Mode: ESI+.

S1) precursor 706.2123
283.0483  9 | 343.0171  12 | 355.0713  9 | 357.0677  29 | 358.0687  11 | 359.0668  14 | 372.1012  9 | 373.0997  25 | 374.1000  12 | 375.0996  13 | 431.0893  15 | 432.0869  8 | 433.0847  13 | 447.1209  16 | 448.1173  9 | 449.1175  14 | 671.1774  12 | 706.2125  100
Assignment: No confident match or formula. It comes off at 286 s.

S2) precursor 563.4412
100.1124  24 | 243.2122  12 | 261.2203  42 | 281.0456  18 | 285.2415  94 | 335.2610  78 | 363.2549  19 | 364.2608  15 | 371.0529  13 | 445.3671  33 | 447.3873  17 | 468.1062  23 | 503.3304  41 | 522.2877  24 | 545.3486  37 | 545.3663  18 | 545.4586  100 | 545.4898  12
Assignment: Unassigned. It comes off at 293 s.

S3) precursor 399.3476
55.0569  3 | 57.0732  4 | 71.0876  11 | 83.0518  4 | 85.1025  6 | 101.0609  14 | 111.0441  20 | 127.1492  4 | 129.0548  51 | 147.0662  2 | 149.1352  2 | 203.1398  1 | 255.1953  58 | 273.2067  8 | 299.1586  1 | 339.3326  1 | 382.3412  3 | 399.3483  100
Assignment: Likely formula C24H46O4 ([M+H]+, ion C24H47O4+). Class: Fatty Acyls. Estimated probability 0.99. It comes off at 297 s.
Candidates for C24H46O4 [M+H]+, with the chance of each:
  bis(7-methyloctyl) hexanedioate, CC(C)CCCCCCOC(=O)CCCCC(=O)OCCCCCCC(C)C (17%)
  bis(3,5,5-trimethylhexyl) hexanedioate, CC(CCOC(=O)CCCCC(=O)OCCC(C)CC(C)(C)C)CC(C)(C)C (7%)
  bis(4-methyloctyl) hexanedioate, CCCCC(C)CCCOC(=O)CCCCC(=O)OCCCC(C)CCCC (3%)
  something else (73%)
Assigned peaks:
  399.3483: C24H47O4+ (precursor)
  273.2067: C15H29O4+
  255.1953: C15H27O3+
  129.0548: C6H9O3+
  127.1492: C9H19+
  111.0441: C6H7O2+

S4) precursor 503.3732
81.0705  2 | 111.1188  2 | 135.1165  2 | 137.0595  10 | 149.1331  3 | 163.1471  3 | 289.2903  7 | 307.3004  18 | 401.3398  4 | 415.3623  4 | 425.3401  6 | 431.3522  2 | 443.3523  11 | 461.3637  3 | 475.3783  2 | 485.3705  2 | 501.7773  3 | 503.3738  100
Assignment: Composition C31H51O5+; not identified further. Estimated probability 0.98. It comes off at 298 s.
Assigned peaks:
  503.3738: C31H51O5+ (precursor)
  475.3783: C30H51O4+ (loss of CO)
  461.3637: C29H49O4+ (loss of C2H2O)
  443.3523: C29H47O3+ (loss of C2H4O2)
  431.3522: C28H47O3+ (loss of C3H4O2)
  425.3401: C29H45O2+ (loss of C2H6O3)
  401.3398: C27H45O2+
  307.3004: C21H39O+
  289.2903: C21H37+
  149.1331: C11H17+
  137.0595: C8H9O2+
  135.1165: C10H15+
  81.0705: C6H9+

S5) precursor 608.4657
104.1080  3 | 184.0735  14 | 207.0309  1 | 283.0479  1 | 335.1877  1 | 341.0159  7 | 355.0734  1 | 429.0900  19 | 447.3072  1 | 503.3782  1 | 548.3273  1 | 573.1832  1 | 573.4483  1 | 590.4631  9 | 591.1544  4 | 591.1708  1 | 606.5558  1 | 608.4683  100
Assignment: Lipid: LPC 24:0 (C32H66NO7P, [M+H]+). It comes off at 303 s.
Assigned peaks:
  608.4683: C32H67NO7P+ (precursor)
  184.0735: C5H15NO4P+
  104.1080: C5H14NO+

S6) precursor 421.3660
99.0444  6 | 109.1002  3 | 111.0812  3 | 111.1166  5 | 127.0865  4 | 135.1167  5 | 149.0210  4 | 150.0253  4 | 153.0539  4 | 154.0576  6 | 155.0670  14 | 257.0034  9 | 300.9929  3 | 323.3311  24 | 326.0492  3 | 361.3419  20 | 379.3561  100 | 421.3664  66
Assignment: Composition C27H49O3+; not identified further. Estimated probability 0.97. It comes off at 304 s.
Assigned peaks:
  421.3664: C27H49O3+ (precursor)
  379.3561: C25H47O2+ (loss of C2H2O)
  323.3311: C22H43O+ (loss of C5H6O2)
  153.0539: C8H9O3+
  135.1167: C10H15+
  111.1166: C8H15+
  99.0444: C5H7O2+

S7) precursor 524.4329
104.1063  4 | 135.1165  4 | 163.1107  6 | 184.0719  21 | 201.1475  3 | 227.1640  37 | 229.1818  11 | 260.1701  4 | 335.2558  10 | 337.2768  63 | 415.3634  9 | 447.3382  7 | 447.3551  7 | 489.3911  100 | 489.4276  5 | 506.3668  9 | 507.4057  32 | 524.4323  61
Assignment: Level 3: DG 10:1_18:2 | C31H54O5 | [M+NH4]+. Double-bond positions are not determined. It comes off at 310 s.
Assigned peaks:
  524.4323: C31H58NO5+ (precursor)
  507.4057: C31H55O5+ (loss of NH3)
  229.1818: C16H23N+•
  227.1640: C13H23O3+

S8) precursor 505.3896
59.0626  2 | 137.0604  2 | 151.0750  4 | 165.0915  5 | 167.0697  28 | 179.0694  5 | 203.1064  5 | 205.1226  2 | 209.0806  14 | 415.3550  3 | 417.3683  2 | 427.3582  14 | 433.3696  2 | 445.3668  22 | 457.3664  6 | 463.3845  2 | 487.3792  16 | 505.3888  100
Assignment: Ion formula probably C31H53O5+. Another ion of the same compound would help confirm this. Estimated probability 0.76. It comes off at 317 s.
Assigned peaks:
  505.3888: C31H53O5+ (precursor)
  487.3792: C31H51O4+ (loss of H2O)
  457.3664: C30H49O3+ (loss of CH4O2)
  445.3668: C29H49O3+ (loss of C2H4O2)
  433.3696: C28H49O3+ (loss of C3H4O2)
  427.3582: C29H47O2+ (loss of C2H6O3)
  209.0806: C11H13O4+
  205.1226: C13H17O2+
  203.1064: C13H15O2+
  167.0697: C9H11O3+
  165.0915: C10H13O2+
  151.0750: C9H11O2+
  137.0604: C8H9O2+

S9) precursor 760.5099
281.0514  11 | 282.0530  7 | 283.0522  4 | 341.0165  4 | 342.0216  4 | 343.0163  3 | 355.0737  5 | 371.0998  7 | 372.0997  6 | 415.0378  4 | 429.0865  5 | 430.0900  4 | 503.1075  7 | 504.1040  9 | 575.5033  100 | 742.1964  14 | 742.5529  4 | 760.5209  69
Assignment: phosphatidylserine; PS 34:2; C40H74NO10P; [M+H]+. Sum composition; the individual chains are not resolved. It comes off at 325 s.
Assigned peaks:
  760.5209: C40H75NO10P+ (precursor)
  575.5033: C37H67O4+
  282.0530: C12H13NO5P+

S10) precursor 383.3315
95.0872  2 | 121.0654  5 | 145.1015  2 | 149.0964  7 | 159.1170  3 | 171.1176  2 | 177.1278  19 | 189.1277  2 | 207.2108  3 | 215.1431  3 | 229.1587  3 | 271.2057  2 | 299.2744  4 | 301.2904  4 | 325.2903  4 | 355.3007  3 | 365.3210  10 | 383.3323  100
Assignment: Composition C27H43O+; not identified further. Class: Steroids and steroid derivatives. Estimated probability 1.00. It comes off at 329 s.
Assigned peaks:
  383.3323: C27H43O+ (precursor)
  365.3210: C27H41+ (loss of H2O)
  355.3007: C25H39O+ (loss of C2H4)
  325.2903: C24H37+ (loss of C3H6O)
  301.2904: C22H37+ (loss of C5H6O)
  299.2744: C22H35+ (loss of C5H8O)
  271.2057: C19H27O+
  229.1587: C16H21O+
  215.1431: C15H19O+
  207.2108: C15H27+
  189.1277: C13H17O+
  177.1278: C12H17O+
  171.1176: C13H15+
  159.1170: C12H15+
  149.0964: C10H13O+
  145.1015: C11H13+
  121.0654: C8H9O+

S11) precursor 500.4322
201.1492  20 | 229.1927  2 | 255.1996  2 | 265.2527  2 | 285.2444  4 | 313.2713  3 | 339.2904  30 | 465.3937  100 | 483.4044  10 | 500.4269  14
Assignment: [M+NH4]+ of DG 8:0_18:1, C29H54O5 (rule-based lipid annotation). Chain lengths come from the fragments; sn-positions and double-bond positions are open. It comes off at 329 s.
Assigned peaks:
  500.4269: C29H58NO5+ (precursor)
  483.4044: C29H55O5+ (loss of NH3)
  465.3937: C29H53O4+ (loss of H2O + NH3)
  339.2904: C21H39O3+
  285.2444: C17H33O3+
  201.1492: C11H21O3+

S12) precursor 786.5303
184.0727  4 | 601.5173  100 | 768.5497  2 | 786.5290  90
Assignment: Level 3: PS 36:3 | C42H76NO10P | [M+H]+. Only the total of carbons and double bonds is known. It comes off at 331 s.
Assigned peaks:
  786.5290: C42H77NO10P+ (precursor)
  601.5173: C39H69O4+

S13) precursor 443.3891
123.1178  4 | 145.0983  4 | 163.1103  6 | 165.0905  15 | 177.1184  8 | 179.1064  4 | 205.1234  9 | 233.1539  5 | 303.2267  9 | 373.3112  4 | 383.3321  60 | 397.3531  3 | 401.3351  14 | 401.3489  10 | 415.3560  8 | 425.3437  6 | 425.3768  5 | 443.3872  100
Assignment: Composition C30H51O2+; not identified further. Estimated probability 0.96. It comes off at 332 s.
Assigned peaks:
  443.3872: C30H51O2+ (precursor)
  425.3768: C30H49O+ (loss of H2O)
  415.3560: C28H47O2+ (loss of C2H4)
  383.3321: C27H43O+ (loss of C3H8O)
  373.3112: C25H41O2+ (loss of C5H10)
  233.1539: C15H21O2+
  205.1234: C13H17O2+
  179.1064: C11H15O2+
  165.0905: C10H13O2+
  123.1178: C9H15+

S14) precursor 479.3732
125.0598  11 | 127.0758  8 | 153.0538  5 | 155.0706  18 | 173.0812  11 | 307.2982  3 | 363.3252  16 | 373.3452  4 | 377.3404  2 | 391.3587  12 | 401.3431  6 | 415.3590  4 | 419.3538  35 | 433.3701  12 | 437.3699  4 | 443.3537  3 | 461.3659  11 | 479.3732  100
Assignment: Composition C29H51O5+; not identified further. Estimated probability 0.99. It comes off at 337 s.
Assigned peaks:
  479.3732: C29H51O5+ (precursor)
  461.3659: C29H49O4+ (loss of H2O)
  443.3537: C29H47O3+ (loss of 2 H2O)
  433.3701: C28H49O3+ (loss of CH2O2)
  419.3538: C27H47O3+ (loss of C2H4O2)
  415.3590: C28H47O2+ (loss of CH2O2 + H2O)
  401.3431: C27H45O2+ (loss of C2H6O3)
  391.3587: C26H47O2+ (loss of C3H4O3)
  377.3404: C25H45O2+
  373.3452: C26H45O+
  363.3252: C24H43O2+
  307.2982: C21H39O+
  173.0812: C8H13O4+
  155.0706: C8H11O3+
  127.0758: C7H11O2+
  125.0598: C7H9O2+

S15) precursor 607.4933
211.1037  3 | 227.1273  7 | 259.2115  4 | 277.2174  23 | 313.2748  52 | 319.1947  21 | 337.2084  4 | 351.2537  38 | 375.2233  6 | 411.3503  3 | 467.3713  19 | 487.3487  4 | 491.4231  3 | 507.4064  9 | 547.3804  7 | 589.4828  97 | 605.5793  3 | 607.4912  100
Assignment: Likely formula C37H66O6 ([M+H]+, ion C37H67O6+). Class: Glycerolipids. Estimated probability 0.93. It comes off at 338 s.
Assigned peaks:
  607.4912: C37H67O6+ (precursor)
  589.4828: C37H65O5+ (loss of H2O)
  507.4064: C31H55O5+
  467.3713: C28H51O5+
  351.2537: C21H35O4+
  313.2748: C19H37O3+
  277.2174: C18H29O2+
  227.1273: C12H19O4+

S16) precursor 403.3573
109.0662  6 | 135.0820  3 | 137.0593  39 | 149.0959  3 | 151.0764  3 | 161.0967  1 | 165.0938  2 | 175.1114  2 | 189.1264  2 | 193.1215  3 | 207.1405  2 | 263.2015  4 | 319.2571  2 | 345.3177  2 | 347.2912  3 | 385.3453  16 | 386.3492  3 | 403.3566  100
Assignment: Composition C27H47O2+; not identified further. Class: Prenol lipids. Estimated probability 1.00. It comes off at 339 s.
Assigned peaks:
  403.3566: C27H47O2+ (precursor)
  385.3453: C27H45O+ (loss of H2O)
  345.3177: C24H41O+ (loss of C3H6O)
  263.2015: C17H27O2+
  193.1215: C12H17O2+
  175.1114: C12H15O+
  151.0764: C9H11O2+
  149.0959: C10H13O+
  137.0593: C8H9O2+

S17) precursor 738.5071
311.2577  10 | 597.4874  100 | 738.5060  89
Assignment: Fragments are those of a phosphatidylethanolamine. Mass fits PE 36:5, C41H72NO8P, as [M+H]+. It comes off at 346 s.
Assigned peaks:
  738.5060: C41H73NO8P+ (precursor)
  311.2577: C19H35O3+

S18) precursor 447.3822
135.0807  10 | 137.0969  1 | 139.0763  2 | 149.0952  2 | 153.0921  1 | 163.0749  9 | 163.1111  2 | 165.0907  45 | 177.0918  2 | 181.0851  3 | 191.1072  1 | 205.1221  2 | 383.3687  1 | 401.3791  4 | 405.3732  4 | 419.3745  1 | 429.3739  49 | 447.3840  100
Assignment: Likely formula C29H50O3 ([M+H]+, ion C29H51O3+). Class: Prenol lipids. Estimated probability 0.86. It comes off at 347 s.
Candidates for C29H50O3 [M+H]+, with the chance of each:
  Tocopherylquinone, CC1=C(C)C(=O)C(CCC(C)(O)CCCC(C)CCCC(C)CCCC(C)C)=C(C)C1=O (50%)
  CC1=C(C)C(=O)C2(CCC(C)CCCC(C)CCCC(C)CCCC(C)C)OC2(C)C1=O (6%)
  CC1=C(C)C2=C(CCC(C)(CCCC(C)CCCC(C)CCCC(C)C)O2)C(C)(O)C1=O (6%)
  Cc1c(O)c(C)c2c(c1CO)OC(C)(CCCC(C)CCCC(C)CCCC(C)C)CC2 (5%)
  CC1=C(C)C(C)(O)C(=O)C2=C1OC(C)(CCCC(C)CCCC(C)CCCC(C)C)CC2 (4%)
  something else (29%)
Assigned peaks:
  447.3840: C29H51O3+ (precursor)
  429.3739: C29H49O2+ (loss of H2O)
  405.3732: C27H49O2+ (loss of C2H2O)
  401.3791: C28H49O+ (loss of CH2O2)
  205.1221: C13H17O2+
  165.0907: C10H13O2+
  163.0749: C10H11O2+
  139.0763: C8H11O2+
  135.0807: C9H11O+

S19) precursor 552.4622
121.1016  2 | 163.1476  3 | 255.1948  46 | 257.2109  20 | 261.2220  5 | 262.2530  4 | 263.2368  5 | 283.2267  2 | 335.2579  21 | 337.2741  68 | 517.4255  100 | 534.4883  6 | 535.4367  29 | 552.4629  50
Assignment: Fragments are those of a diacylglycerol. Mass fits DG 30:3, C33H58O5, as [M+NH4]+. It comes off at 350 s.
Assigned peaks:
  552.4629: C33H62NO5+ (precursor)
  535.4367: C33H59O5+ (loss of NH3)
  517.4255: C33H57O4+ (loss of H2O + NH3)
  337.2741: C21H37O3+
  335.2579: C21H35O3+
  263.2368: C18H31O+
  261.2220: C18H29O+
  257.2109: C15H29O3+
  255.1948: C15H27O3+

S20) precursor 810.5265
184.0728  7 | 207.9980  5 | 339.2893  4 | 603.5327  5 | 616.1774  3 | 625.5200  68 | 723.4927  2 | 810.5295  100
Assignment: Fragments are those of a phosphatidylserine. Mass fits PS 38:5, C44H76NO10P, as [M+H]+. It comes off at 353 s.
Assigned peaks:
  810.5295: C44H77NO10P+ (precursor)
  603.5327: C39H71O4+
  339.2893: C21H39O3+

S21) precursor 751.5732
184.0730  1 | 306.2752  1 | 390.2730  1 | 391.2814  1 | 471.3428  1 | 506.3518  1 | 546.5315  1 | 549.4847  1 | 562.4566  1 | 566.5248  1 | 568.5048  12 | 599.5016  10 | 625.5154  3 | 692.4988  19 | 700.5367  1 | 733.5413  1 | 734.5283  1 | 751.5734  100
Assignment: [M+Na]+ of SM 36:2;O2, C41H81N2O6P. Estimated probability 0.99. It comes off at 356 s.
Assigned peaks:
  751.5734: C41H81N2NaO6P+ (precursor)
  692.4988: C38H72NNaO6P+ (loss of C3H9N)

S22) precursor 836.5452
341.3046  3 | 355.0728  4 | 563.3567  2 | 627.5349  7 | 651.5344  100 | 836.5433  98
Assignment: [M+H]+ of PS 40:6, C46H78NO10P (rule-based lipid annotation). Only the total of carbons and double bonds is known. It comes off at 356 s.
Assigned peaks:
  836.5433: C46H79NO10P+ (precursor)
  627.5349: C41H71O4+
  355.0728: C19H16O5P+

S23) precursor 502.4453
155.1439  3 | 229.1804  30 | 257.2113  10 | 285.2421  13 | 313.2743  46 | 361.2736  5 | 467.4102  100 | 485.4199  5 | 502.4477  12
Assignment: Fragments are those of a diacylglycerol. Mass fits DG 26:0, C29H56O5, as [M+NH4]+. Sum composition; the individual chains are not resolved. It comes off at 360 s.
Assigned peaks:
  502.4477: C29H60NO5+ (precursor)
  485.4199: C29H57O5+ (loss of NH3)
  467.4102: C29H55O4+ (loss of H2O + NH3)
  313.2743: C19H37O3+
  285.2421: C17H33O3+
  257.2113: C15H29O3+
  229.1804: C13H25O3+

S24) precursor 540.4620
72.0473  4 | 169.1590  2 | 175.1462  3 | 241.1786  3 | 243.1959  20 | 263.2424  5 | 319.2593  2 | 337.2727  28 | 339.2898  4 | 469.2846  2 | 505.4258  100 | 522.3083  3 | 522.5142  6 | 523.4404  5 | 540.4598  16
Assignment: Head-group and chain ions give diacylglycerol: DG 11:0_18:2, C32H58O5, [M+NH4]+. Double-bond positions are not determined. It comes off at 360 s.
Assigned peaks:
  540.4598: C32H62NO5+ (precursor)
  505.4258: C32H57O4+ (loss of H2O + NH3)
  337.2727: C21H37O3+
  243.1959: C14H27O3+

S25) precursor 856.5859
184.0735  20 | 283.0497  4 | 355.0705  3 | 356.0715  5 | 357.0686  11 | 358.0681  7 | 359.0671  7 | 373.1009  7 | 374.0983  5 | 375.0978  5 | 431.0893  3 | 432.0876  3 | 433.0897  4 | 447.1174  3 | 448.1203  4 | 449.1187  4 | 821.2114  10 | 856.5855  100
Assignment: PC 42:9, C50H82NO8P, [M+H]+; phosphatidylcholine by its class-specific fragments. It comes off at 361 s.
Assigned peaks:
  856.5855: C50H83NO8P+ (precursor)
  431.0893: C21H20O8P+
  375.0978: C19H20O6P+
  359.0671: C18H16O6P+
  358.0681: C14H17NO8P+
  283.0497: C15H9NO5+•
  184.0735: C5H15NO4P+

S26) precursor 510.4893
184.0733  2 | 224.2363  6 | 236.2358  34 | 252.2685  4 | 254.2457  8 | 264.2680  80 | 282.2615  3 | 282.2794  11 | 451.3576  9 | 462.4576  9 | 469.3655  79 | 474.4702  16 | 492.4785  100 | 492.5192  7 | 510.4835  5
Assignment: Level 3: Cer 32:1;O2 | C32H63NO3 | [M+H]+. Only the total of carbons and double bonds is known. It comes off at 366 s.
Assigned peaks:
  510.4835: C32H64NO3+ (precursor)
  492.4785: C32H62NO2+ (loss of H2O)
  474.4702: C32H60NO+ (loss of 2 H2O)
  282.2794: C18H36NO+
  264.2680: C18H34N+
  252.2685: C17H34N+
  224.2363: C15H30N+

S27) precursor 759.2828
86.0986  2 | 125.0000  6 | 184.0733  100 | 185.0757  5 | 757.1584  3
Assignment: Unassigned. It comes off at 368 s.

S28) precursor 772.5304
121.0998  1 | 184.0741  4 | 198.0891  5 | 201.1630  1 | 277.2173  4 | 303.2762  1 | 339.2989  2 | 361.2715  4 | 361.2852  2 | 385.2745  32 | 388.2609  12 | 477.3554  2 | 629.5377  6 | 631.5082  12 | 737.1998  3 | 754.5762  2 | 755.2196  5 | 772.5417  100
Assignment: Composition C45H75NO7P+; not identified further. Class: Glycerophospholipids. Estimated probability 1.00. It comes off at 368 s.
Assigned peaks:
  388.2609: C20H39NO4P+
  361.2852: C20H42O3P+
  277.2173: C18H29O2+
  201.1630: C15H21+
  198.0891: C6H17NO4P+
  184.0741: C5H15NO4P+

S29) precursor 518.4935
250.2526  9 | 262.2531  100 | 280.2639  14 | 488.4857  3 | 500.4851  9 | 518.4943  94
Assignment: Composition C34H64NO2+; not identified further. Estimated probability 1.00. It comes off at 372 s.
Assigned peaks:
  518.4943: C34H64NO2+ (precursor)
  500.4851: C34H62NO+ (loss of H2O)
  280.2639: C18H34NO+
  262.2531: C18H32N+
  250.2526: C17H32N+

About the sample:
Study organism: Homo sapiens/Rattus norvegicus
Study design: Plasma from obese breast cancer survivors in a clinical weight loss study (low carbohydrate or low fat diet) was profiled by LC-MS, alongside rat plasma and mammary fat pad tissue from a parallel weight loss model.
Method: QTOF positive mode
Data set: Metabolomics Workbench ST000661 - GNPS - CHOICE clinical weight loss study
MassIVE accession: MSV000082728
